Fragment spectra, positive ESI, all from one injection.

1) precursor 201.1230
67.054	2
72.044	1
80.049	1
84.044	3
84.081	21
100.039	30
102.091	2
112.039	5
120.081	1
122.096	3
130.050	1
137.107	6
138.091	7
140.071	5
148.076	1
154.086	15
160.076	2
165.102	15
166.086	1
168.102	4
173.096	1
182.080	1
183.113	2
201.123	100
Composition C9H17N2O3+; not identified further. Possibly formed in the source. RT = 4.1 min.
Peak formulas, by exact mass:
  m/z 67.054 C5H7+
  m/z 84.044 C4H6NO+
  m/z 84.081 C5H10N+
  m/z 100.039 C4H6NO2+
  m/z 102.091 C5H12NO+
  m/z 112.039 C5H6NO2+
  m/z 122.096 C8H12N+
  m/z 137.107 C8H13N2+
  m/z 138.091 C8H12NO+
  m/z 140.071 C7H10NO2+
  m/z 154.086 C8H12NO2+
  m/z 165.102 C9H13N2O+
  m/z 183.113 C9H15N2O2+
  m/z 201.123 C9H17N2O3+ precursor

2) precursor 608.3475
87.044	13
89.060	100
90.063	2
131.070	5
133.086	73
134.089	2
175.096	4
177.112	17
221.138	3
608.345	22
C25H54NO15+; most likely C25H50O15 as [M+NH4]+. No structure assigned. Likely class: Organooxygen compounds. RT = 4.1 min.
Peak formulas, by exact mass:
  m/z 87.044 C4H7O2+
  m/z 89.060 C4H9O2+
  m/z 131.070 C6H11O3+
  m/z 133.086 C6H13O3+
  m/z 177.112 C8H17O4+
  m/z 608.345 C25H54NO15+ precursor
Structure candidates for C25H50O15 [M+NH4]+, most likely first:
  OCCOCCOCCOCCOCCOCCOCCOCCOCCOCCOC1OCC(O)C(O)C1O (in silico) 0.13
  OCCOCCOCCOCCOCCOCCOCCOCCOCCOCCOC1OC(CO)C(O)C1O (in silico) 0.06
  O=C(O)OCCOCCOCCOCCOCCOCCOCCOCCOCCOCCOCCOCCO 0.04
  something else 0.77

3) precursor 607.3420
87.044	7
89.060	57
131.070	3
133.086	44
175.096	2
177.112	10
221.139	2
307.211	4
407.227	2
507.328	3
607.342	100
C27H48N6NaO8+; most likely C27H48N6O8 as [M+Na]+. No structure assigned. Another ion of the same compound would help confirm this. RT = 4.1 min.
Peak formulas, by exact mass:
  m/z 87.044 C4H7O2+
  m/z 131.070 C6H11O3+
  m/z 607.342 C27H48N6NaO8+ precursor

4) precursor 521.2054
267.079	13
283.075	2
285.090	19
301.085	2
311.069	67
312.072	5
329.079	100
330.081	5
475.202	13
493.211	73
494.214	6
Unassigned. RT = 5.2 min

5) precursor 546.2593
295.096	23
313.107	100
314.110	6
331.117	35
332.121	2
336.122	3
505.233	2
No annotation. RT = 5.3 min

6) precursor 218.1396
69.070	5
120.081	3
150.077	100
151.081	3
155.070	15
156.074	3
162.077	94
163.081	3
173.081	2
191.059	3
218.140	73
C11H16N5+; most likely C11H15N5 as [M+H]+. No structure assigned. RT = 5.3 min.
Peak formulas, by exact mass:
  m/z 69.070 C5H9+
  m/z 150.077 C6H8N5+
  m/z 162.077 C7H8N5+
  m/z 218.140 C11H16N5+ precursor
Structure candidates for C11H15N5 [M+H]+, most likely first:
  9-methyl-N-(3-methylbut-2-enyl)purin-6-amine, CC(C)=CCNc1ncnc2c1ncn2C 0.38
  CC(C)=CCNc1ncnc2c1cnn2C 0.17
  N-methyl-N-(3-methylbut-2-enyl)-7H-purin-6-amine, CC(C)=CCN(C)c1ncnc2nc[nH]c12 0.04
  7-methyl-N-(3-methylbut-2-enyl)purin-6-amine, CC(C)=CCNc1ncnc2ncn(C)c12 0.03
  something else 0.38

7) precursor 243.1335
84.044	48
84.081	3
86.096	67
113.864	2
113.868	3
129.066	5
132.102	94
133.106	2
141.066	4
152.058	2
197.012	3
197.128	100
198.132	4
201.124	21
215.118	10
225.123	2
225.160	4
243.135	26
C11H19N2O4+; most likely C11H18N2O4 as [M+H]+. No structure assigned. RT = 4.5 min.
Peak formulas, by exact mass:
  m/z 84.044 C4H6NO+
  m/z 86.096 C5H12N+
  m/z 129.066 C5H9N2O2+
  m/z 132.102 C6H14NO2+
  m/z 141.066 C6H9N2O2+
  m/z 197.128 C10H17N2O2+
  m/z 201.124 C9H17N2O3+
  m/z 243.135 C11H19N2O4+ precursor
Structure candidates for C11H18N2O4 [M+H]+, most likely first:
  3-(5-butan-2-yl-3,6-dioxopiperazin-2-yl)propanoic acid, CCC(C)C1NC(=O)C(CCC(=O)O)NC1=O 0.07
  PyroglutamylIsoleucine, CCC(C)C(NC(=O)C1CCC(=O)N1)C(=O)O 0.06
  Pyroglutamylleucine, CC(C)CC(NC(=O)C1CCC(=O)N1)C(=O)O 0.05
  something else 0.82

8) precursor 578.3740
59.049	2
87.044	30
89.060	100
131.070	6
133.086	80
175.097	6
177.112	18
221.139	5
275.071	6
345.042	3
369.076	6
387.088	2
C25H56NO13+; most likely C25H52O13 as [M+NH4]+. No structure assigned. Likely class: Organooxygen compounds. RT = 4.7 min.
Peak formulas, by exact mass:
  m/z 87.044 C4H7O2+
  m/z 89.060 C4H9O2+
  m/z 131.070 C6H11O3+
  m/z 133.086 C6H13O3+
  m/z 175.097 C8H15O4+
  m/z 177.112 C8H17O4+
  m/z 221.139 C10H21O5+
Structure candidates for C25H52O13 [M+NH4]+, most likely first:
  COCCOCCOCCOCCOCCOCCOCCOCCOCCOCCOCCOCCO 0.30
  CC(O)COCCOCCOCCOCCOCCOCCOCCOCCOCCOCCOCCO 0.13
  OCCCOCCOCCOCCOCCOCCOCCOCCOCCOCCOCCOCCO (in silico) 0.04
  something else 0.53

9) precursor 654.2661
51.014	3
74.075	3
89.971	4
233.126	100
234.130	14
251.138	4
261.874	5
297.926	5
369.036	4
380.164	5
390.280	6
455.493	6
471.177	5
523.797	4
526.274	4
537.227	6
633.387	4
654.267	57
Not annotated. RT = 5.3 min

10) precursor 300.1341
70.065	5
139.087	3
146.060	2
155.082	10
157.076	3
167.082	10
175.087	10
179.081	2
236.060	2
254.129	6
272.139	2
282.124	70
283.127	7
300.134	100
C16H18N3O3+; most likely C16H17N3O3 as [M+H]+. No structure assigned. RT = 4.5 min.
Peak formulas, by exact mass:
  m/z 70.065 C4H8N+
  m/z 139.087 C7H11N2O+
  m/z 155.082 C7H11N2O2+
  m/z 167.082 C8H11N2O2+
  m/z 175.087 C10H11N2O+
  m/z 254.129 C15H16N3O+
  m/z 282.124 C16H16N3O2+
  m/z 300.134 C16H18N3O3+ precursor
Structure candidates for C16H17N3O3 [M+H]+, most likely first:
  O=C1C2CC3(O)c4ccccc4NC3N2C(=O)C2CCCN12 0.45
  O=C1NC(CC23OC2Nc2ccccc23)C(=O)N2CCCC12 (in silico) 0.03
  something else 0.52

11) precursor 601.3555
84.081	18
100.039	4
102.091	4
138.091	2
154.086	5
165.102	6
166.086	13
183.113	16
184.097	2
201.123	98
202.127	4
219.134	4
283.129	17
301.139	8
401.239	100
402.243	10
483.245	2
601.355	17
Putatively deferrioxamine E (C27H48N6O9, [M+H]+): C1CCCCN=C(O)CCC(=O)N(O)CCCCCN=C(O)CCC(=O)N(O)CCCCCN=C(O)CCC(=O)N1O Regioisomers cannot be ruled out by MS2. Class: Macrolactams. RT = 4.6 min.
Peak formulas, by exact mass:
  m/z 84.081 C5H10N+
  m/z 100.039 C4H6NO2+
  m/z 102.091 C5H12NO+
  m/z 138.091 C8H12NO+
  m/z 154.086 C8H12NO2+
  m/z 165.102 C9H13N2O+
  m/z 166.086 C9H12NO2+
  m/z 183.113 C9H15N2O2+
  m/z 201.123 C9H17N2O3+
  m/z 219.134 C9H19N2O4+
  m/z 283.129 C13H19N2O5+
  m/z 301.139 C13H21N2O6+
  m/z 401.239 C18H33N4O6+
  m/z 483.245 C22H35N4O8+
  m/z 601.355 C27H49N6O9+ precursor

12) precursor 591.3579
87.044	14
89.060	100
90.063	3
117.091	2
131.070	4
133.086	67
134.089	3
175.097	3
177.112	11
Neutral formula C26H54O14 ([M+H]+); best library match HO-PEG13-OH, SMILES O(CCOCCOCCOCCO)CCOCCOCCOCCOCCOCCOCCOCCOCCO. Isomers are not excluded. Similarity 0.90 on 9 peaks. RT = 4.2 min.
Peak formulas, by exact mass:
  m/z 87.044 C4H7O2+
  m/z 89.060 C4H9O2+ (piece *CCOCCO)
  m/z 117.091 C6H13O2+
  m/z 131.070 C6H11O3+
  m/z 133.086 C6H13O3+ (piece *CCOCCOCCO)
  m/z 175.097 C8H15O4+
  m/z 177.112 C8H17O4+ (piece *CCOCCOCCOCCO)

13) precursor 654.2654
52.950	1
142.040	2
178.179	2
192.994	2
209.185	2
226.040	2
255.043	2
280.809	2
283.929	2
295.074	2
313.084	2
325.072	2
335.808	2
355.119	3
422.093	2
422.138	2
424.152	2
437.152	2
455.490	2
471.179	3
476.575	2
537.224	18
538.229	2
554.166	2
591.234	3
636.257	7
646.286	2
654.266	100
Unknown. RT = 4.0 min

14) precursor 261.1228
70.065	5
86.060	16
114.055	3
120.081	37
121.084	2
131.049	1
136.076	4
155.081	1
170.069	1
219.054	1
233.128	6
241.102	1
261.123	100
C14H17N2O3+; most likely C14H16N2O3 as [M+H]+. No structure assigned. RT = 4.9 min.
Peak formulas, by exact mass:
  m/z 70.065 C4H8N+
  m/z 86.060 C4H8NO+
  m/z 114.055 C5H8NO2+
  m/z 120.081 C8H10N+
  m/z 136.076 C8H10NO+
  m/z 233.128 C13H17N2O2+
  m/z 261.123 C14H17N2O3+ precursor
Structure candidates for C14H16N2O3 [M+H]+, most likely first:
  cyclo(Phe-4-Hyp), O=C1C(Cc2ccccc2)N=C(O)C2CC(O)CN12 0.30
  cyclo(tyrosyl-prolyl), O=C1NC(Cc2ccc(O)cc2)C(=O)N2CCCC12 0.27
  cyclo(-L-Phe-D-6-Hyp), O=C1C(Cc2ccccc2)N=C(O)C2(O)CCCN12 0.09
  O=C1NC(Cc2ccccc2)C(=O)N2CCC(O)C12 0.03
  something else 0.31

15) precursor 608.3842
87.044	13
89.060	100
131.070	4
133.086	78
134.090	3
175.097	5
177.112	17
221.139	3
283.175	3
[M+NH4]+ of C26H54O14. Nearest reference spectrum HO-PEG13-OH, OCCOCCOCCOCCOCCOCCOCCOCCOCCOCCOCCOCCOCCO; the fit is partial, so an isomer is as likely. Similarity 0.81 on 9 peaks. RT = 4.1 min.
Peak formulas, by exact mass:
  m/z 87.044 C4H7O2+
  m/z 89.060 C4H9O2+
  m/z 133.086 C6H13O3+
  m/z 177.112 C8H17O4+
  m/z 221.139 C10H21O5+

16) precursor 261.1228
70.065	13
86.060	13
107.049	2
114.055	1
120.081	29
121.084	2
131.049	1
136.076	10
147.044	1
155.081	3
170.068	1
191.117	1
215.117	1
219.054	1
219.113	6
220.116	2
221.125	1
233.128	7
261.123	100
Composition C14H17N2O3+; not identified further. RT = 4.6 min.
Peak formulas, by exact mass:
  m/z 70.065 C4H8N+
  m/z 86.060 C4H8NO+
  m/z 107.049 C7H7O+
  m/z 114.055 C5H8NO2+
  m/z 120.081 C8H10N+
  m/z 136.076 C8H10NO+
  m/z 155.081 C7H11N2O2+
  m/z 215.117 C13H15N2O+
  m/z 219.113 C12H15N2O2+
  m/z 233.128 C13H17N2O2+
  m/z 261.123 C14H17N2O3+ precursor

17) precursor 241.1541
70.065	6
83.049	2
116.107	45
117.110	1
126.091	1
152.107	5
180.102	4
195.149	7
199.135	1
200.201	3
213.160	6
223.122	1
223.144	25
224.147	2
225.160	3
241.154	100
C12H21N2O3+; most likely C12H20N2O3 as [M+H]+. No structure assigned. Likely class: Carboxylic acids and derivatives. RT = 4.0 min.
Peak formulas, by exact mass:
  m/z 70.065 C4H8N+
  m/z 116.107 C6H14NO+
  m/z 152.107 C9H14NO+
  m/z 180.102 C10H14NO2+
  m/z 195.149 C11H19N2O+
  m/z 213.160 C11H21N2O2+
  m/z 223.144 C12H19N2O2+
  m/z 241.154 C12H21N2O3+ precursor

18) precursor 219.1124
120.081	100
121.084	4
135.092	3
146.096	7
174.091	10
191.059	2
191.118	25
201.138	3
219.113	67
Composition C12H15N2O2+; not identified further. Likely class: Carboxylic acids and derivatives. RT = 4.6 min.
Peak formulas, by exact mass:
  m/z 120.081 C8H10N+
  m/z 146.096 C10H12N+
  m/z 174.091 C11H12NO+
  m/z 191.118 C11H15N2O+
  m/z 219.113 C12H15N2O2+ precursor

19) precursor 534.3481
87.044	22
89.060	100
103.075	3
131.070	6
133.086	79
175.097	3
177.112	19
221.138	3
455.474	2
C23H52NO12+; most likely C23H48O12 as [M+NH4]+. No structure assigned. RT = 4.5 min.
Peak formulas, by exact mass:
  m/z 87.044 C4H7O2+
  m/z 89.060 C4H9O2+
  m/z 131.070 C6H11O3+
  m/z 133.086 C6H13O3+
  m/z 177.112 C8H17O4+
Structure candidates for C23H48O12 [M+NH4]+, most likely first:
  CC(O)COCCOCCOCCOCCOCCOCCOCCOCCOCCOCCO 0.30
  COCCOCCOCCOCCOCCOCCOCCOCCOCCOCCOCCO 0.28
  OCCCOCCOCCOCCOCCOCCOCCOCCOCCOCCOCCO 0.12
  CC(CO)OCCOCCOCCOCCOCCOCCOCCOCCOCCOCCO (in silico) 0.03
  something else 0.27

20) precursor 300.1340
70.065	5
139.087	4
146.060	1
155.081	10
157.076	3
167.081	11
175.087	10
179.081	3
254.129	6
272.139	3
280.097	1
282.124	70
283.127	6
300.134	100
C16H18N3O3+; most likely C16H17N3O3 as [M+H]+. No structure assigned. RT = 4.8 min.
Peak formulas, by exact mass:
  m/z 70.065 C4H8N+
  m/z 139.087 C7H11N2O+
  m/z 155.081 C7H11N2O2+
  m/z 157.076 C10H9N2+
  m/z 167.081 C8H11N2O2+
  m/z 175.087 C10H11N2O+
  m/z 179.081 C9H11N2O2+
  m/z 254.129 C15H16N3O+
  m/z 282.124 C16H16N3O2+
  m/z 300.134 C16H18N3O3+ precursor
Structure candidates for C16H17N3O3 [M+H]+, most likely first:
  O=C1C2CC3(O)c4ccccc4NC3N2C(=O)C2CCCN12 0.45
  O=C1NC(CC23OC2Nc2ccccc23)C(=O)N2CCCC12 (in silico) 0.03
  something else 0.52

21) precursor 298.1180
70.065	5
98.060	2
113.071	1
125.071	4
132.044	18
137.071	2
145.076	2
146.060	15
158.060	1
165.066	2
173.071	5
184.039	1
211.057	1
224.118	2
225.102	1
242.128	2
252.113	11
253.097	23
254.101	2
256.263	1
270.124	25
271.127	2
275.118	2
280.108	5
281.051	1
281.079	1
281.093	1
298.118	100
C16H16N3O3+; most likely C16H15N3O3 as [M+H]+. No structure assigned. RT = 3.9 min.
Peak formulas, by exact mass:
  m/z 70.065 C4H8N+
  m/z 98.060 C5H8NO+
  m/z 125.071 C6H9N2O+
  m/z 132.044 C8H6NO+
  m/z 137.071 C7H9N2O+
  m/z 145.076 C9H9N2+
  m/z 146.060 C9H8NO+
  m/z 165.066 C8H9N2O2+
  m/z 173.071 C10H9N2O+
  m/z 184.039 C11H6NO2+
  m/z 224.118 C14H14N3+
  m/z 242.128 C14H16N3O+
  m/z 252.113 C15H14N3O+
  m/z 253.097 C15H13N2O2+
  m/z 270.124 C15H16N3O2+
  m/z 280.108 C16H14N3O2+
  m/z 298.118 C16H16N3O3+ precursor
Structure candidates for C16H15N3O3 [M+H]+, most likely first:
  O=C1Nc2ccccc2C1=CC1NC(=O)C2CCCN2C1=O (in silico) 0.11
  something else 0.89

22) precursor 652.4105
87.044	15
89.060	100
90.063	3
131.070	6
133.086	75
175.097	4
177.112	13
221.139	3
Formula C28H58O15, ion [M+NH4]+. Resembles HO-PEG14-OH (C(COCCOCCOCCOCCOCCOCCOCCOCCOCCOCCO)OCCOCCOCCO) but not peak for peak; possibly an isomer. RT = 4.4 min.
Peak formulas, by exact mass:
  m/z 87.044 C4H7O2+
  m/z 89.060 C4H9O2+
  m/z 131.070 C6H11O3+
  m/z 133.086 C6H13O3+
  m/z 175.097 C8H15O4+
  m/z 177.112 C8H17O4+
  m/z 221.139 C10H21O5+

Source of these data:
Sample origin: Micromonospora chokoriensis
Mass spectrometer: Q Exactive
Medium: A1 agar
Extract: Bligh and Dyer extraction, lower layer, methanol reconstituted
Method: Q Exactive
Data set: Micromonospora DesFerrioxamines
Tags: Micromonospora, Desferrioxamine, Ferrioxamine
MassIVE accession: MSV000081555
